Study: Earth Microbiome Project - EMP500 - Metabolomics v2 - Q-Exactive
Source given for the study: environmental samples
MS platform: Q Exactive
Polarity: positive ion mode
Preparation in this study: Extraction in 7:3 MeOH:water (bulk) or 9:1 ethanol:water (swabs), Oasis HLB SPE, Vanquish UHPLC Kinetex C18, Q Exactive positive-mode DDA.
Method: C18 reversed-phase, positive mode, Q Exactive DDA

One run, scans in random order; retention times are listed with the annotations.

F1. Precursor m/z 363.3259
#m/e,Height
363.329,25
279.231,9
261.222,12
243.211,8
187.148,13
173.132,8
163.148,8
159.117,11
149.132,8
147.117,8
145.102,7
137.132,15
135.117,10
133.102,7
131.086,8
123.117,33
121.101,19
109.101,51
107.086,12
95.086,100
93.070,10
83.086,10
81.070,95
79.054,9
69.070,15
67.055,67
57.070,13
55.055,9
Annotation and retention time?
Ion formula C24H43O2+; adduct and structure open. Class: Fatty Acyls. Retention time: 8.8 min.

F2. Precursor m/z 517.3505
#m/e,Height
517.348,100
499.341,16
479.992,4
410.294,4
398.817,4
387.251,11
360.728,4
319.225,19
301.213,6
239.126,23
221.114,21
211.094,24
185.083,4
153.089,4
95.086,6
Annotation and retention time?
Likely formula C29H50O6 ([M+Na]+, ion C29H50NaO6+). Retention time: 8.5 min.

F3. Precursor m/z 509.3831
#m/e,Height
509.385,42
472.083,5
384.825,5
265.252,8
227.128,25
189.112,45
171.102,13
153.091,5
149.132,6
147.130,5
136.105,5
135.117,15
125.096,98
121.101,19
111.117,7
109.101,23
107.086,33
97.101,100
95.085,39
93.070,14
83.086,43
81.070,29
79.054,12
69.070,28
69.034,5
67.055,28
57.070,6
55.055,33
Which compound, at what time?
Fragments: 189.112 C9H17O4+, 125.096 C8H13O+, 97.101 C7H13+, 83.086 C6H11+. Tentative composition C30H53O6+. Retention time: 8.6 min.

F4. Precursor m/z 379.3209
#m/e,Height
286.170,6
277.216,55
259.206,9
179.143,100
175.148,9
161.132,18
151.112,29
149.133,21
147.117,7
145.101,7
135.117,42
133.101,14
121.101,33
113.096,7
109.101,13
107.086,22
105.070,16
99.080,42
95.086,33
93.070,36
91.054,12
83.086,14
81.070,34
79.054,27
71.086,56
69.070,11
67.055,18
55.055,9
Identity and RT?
Ion formula C24H43O3+; adduct and structure open. Retention time: 8.9 min.

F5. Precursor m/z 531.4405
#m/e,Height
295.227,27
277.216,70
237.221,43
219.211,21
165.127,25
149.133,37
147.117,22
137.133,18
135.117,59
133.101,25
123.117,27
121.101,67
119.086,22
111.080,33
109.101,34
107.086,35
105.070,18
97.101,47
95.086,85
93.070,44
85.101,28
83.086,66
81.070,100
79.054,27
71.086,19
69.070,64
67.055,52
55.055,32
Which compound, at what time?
Assigned ions: 277.216 C18H29O2+, 95.086 C7H11+, 81.070 C6H9+. Tentative composition C34H59O4+. Retention time: 8.7 min.

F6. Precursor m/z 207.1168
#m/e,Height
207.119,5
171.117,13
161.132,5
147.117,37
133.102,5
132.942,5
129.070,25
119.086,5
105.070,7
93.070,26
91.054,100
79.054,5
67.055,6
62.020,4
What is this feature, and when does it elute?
Main product ions: 93.070 C7H9+, 91.054 C7H7+. Ion formula C16H15+; adduct and structure open. Retention time: 12.4 min.

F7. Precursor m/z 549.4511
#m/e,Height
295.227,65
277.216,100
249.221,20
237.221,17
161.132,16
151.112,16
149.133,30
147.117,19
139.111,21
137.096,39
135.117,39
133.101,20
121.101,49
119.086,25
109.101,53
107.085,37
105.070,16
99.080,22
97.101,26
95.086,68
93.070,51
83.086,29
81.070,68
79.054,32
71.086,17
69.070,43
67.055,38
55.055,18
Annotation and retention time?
The ion is best explained as C34H61O5+. Retention time: 8.6 min.

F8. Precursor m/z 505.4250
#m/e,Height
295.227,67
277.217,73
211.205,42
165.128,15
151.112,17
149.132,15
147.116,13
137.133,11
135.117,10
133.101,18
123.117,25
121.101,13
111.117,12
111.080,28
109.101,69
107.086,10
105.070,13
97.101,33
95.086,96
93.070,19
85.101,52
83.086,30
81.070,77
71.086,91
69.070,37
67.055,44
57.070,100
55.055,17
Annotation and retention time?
Fragment formulas: 95.086 C7H11+, 71.086 C5H11+, 57.070 C4H9+. Tentative composition C32H57O4+. Retention time: 8.6 min.

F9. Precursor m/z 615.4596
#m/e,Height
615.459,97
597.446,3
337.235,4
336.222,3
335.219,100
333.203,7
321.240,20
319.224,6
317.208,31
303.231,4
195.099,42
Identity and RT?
Likely formula C36H64O6 ([M+Na]+, ion C36H64NaO6+). Retention time: 9.1 min.

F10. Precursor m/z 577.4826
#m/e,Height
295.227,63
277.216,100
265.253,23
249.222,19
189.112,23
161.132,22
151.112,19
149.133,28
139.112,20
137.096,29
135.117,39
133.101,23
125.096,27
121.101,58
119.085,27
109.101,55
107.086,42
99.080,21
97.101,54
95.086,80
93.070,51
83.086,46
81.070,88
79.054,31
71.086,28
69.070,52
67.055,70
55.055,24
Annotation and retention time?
Tentative composition C36H65O5+. Retention time: 9.1 min.
